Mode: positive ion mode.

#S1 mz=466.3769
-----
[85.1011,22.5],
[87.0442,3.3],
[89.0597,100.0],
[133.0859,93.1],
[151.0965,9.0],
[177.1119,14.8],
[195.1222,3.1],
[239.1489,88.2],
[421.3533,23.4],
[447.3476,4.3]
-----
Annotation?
Likely formula C24H48O7 ([M+NH4]+, ion C24H52NO7+). (p = 0.91). Elutes at 13.4 min.
Peak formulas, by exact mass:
- m/z 85.1011 C6H13+
- m/z 151.0965 C6H15O4+
- m/z 239.1489 C10H23O6+
- m/z 421.3533 C23H49O6+
Possible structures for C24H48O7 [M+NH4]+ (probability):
- CCCCCCCCCCCCCC(=O)OCCOCCOCCOCCOCCO 29%
- something else 71%

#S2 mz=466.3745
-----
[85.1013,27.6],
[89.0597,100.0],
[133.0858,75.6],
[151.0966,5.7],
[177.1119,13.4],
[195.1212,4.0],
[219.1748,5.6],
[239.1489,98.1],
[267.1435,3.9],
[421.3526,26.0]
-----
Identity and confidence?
Likely formula C24H48O7 ([M+NH4]+, ion C24H52NO7+). Likely class: Carboxylic acids and derivatives. (p = 0.96). Elutes at 13.4 min.
Peak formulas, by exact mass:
- m/z 85.1013 C6H13+
- m/z 151.0966 C6H15O4+
- m/z 219.1748 C15H23O+
- m/z 239.1489 C10H23O6+
- m/z 421.3526 C23H49O6+

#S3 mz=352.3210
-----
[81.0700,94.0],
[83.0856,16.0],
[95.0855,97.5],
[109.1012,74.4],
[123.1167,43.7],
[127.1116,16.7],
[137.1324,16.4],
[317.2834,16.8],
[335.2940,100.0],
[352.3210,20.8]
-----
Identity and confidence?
The ion is C22H42NO2+. (p = 1.00). Elutes at 13.4 min.
Peak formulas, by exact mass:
- m/z 81.0700 C6H9+
- m/z 83.0856 C6H11+
- m/z 95.0855 C7H11+
- m/z 109.1012 C8H13+
- m/z 123.1167 C9H15+
- m/z 127.1116 C8H15O+
- m/z 137.1324 C10H17+
- m/z 317.2834 C22H37O+
- m/z 335.2940 C22H39O2+
- m/z 352.3210 precursor

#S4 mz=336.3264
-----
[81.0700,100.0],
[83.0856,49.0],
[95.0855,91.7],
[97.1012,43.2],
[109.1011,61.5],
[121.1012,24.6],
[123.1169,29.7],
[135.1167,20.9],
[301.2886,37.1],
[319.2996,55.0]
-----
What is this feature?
The ion is C22H42NO+. (p = 0.99). Elutes at 13.4 min.
Peak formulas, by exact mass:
- m/z 81.0700 C6H9+
- m/z 83.0856 C6H11+
- m/z 95.0855 C7H11+
- m/z 97.1012 C7H13+
- m/z 109.1011 C8H13+
- m/z 121.1012 C9H13+
- m/z 123.1169 C9H15+
- m/z 135.1167 C10H15+
- m/z 301.2886 C22H37+
- m/z 319.2996 C22H39O+

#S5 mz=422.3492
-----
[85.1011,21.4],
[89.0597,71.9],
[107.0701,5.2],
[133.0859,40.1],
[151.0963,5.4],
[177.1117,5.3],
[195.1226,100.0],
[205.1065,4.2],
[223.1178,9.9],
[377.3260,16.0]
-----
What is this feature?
Likely formula C22H44O6 ([M+NH4]+, ion C22H48NO6+). Likely class: Carboxylic acids and derivatives. (p = 0.94). Elutes at 13.4 min.
Peak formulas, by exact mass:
- m/z 85.1011 C6H13+
- m/z 107.0701 C4H11O3+
- m/z 151.0963 C6H15O4+
- m/z 195.1226 C8H19O5+
- m/z 205.1065 C9H17O5+
- m/z 223.1178 C9H19O6+
- m/z 377.3260 C21H45O5+
Possible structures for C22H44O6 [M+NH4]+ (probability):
- CCCCCCCCCCCCCOCCOCCOCCOCCOC=O (in silico) 12%
- something else 88%

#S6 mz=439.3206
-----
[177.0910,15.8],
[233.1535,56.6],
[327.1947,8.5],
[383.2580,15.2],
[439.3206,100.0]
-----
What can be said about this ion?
Likely formula C29H42O3 ([M+H]+, ion C29H43O3+). Likely class: Benzene and substituted derivatives. (p = 0.99). Elutes at 13.5 min.
Peak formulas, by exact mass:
- m/z 177.0910 C11H13O2+
- m/z 233.1535 C15H21O2+
- m/z 327.1947 C21H27O3+
- m/z 383.2580 C25H35O3+
- m/z 439.3206 precursor
Possible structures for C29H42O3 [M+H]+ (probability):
- bis(3,5-ditert-butyl-4-hydroxyphenyl)methanone, CC(C)(C)c1cc(C(=O)c2cc(C(C)(C)C)c(O)c(C(C)(C)C)c2)cc(C(C)(C)C)c1O 30%
- (2,4-ditert-butylphenyl) 3,5-ditert-butyl-4-hydroxybenzoate, CC(C)(C)c1ccc(OC(=O)c2cc(C(C)(C)C)c(O)c(C(C)(C)C)c2)c(C(C)(C)C)c1 22%
- bis(2,6-ditert-butyl-4-hydroxyphenyl)methanone, CC(C)(C)c1cc(O)cc(C(C)(C)C)c1C(=O)c1c(C(C)(C)C)cc(O)cc1C(C)(C)C 7%
- bis(2,5-ditert-butyl-4-hydroxyphenyl)methanone, CC(C)(C)c1cc(C(=O)c2cc(C(C)(C)C)c(O)cc2C(C)(C)C)c(C(C)(C)C)cc1O 4%
- bis(2,3-ditert-butyl-4-hydroxyphenyl)methanone, CC(C)(C)c1c(O)ccc(C(=O)c2ccc(O)c(C(C)(C)C)c2C(C)(C)C)c1C(C)(C)C 4%
- something else 33%

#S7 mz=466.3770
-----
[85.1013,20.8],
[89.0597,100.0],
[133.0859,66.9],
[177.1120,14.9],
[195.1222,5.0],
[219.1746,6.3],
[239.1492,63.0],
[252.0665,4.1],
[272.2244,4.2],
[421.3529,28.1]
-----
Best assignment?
Likely formula C24H48O7 ([M+NH4]+, ion C24H52NO7+). Likely class: Carboxylic acids and derivatives. (p = 0.95). Elutes at 13.5 min.
Peak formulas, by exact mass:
- m/z 85.1013 C6H13+
- m/z 195.1222 C8H19O5+
- m/z 219.1746 C15H23O+
- m/z 239.1492 C10H23O6+
- m/z 421.3529 C23H49O6+

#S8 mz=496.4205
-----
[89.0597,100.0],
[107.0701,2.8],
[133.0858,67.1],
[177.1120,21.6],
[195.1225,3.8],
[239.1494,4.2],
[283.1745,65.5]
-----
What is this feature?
Likely formula C26H54O7 ([M+NH4]+, ion C26H58NO7+). Likely class: Organooxygen compounds. (p = 0.92). Elutes at 13.5 min.
Peak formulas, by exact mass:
- m/z 239.1494 C10H23O6+
- m/z 283.1745 C12H27O7+
Possible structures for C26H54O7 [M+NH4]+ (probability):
- 3,6,9,12,15,18-Hexaoxadotriacontan-1-ol, CCCCCCCCCCCCCCOCCOCCOCCOCCOCCOCCO 30%
- CCCCCCCCCCCCC(C)OCCOCCOCCOCCOCCOCCO (in silico) 7%
- something else 63%
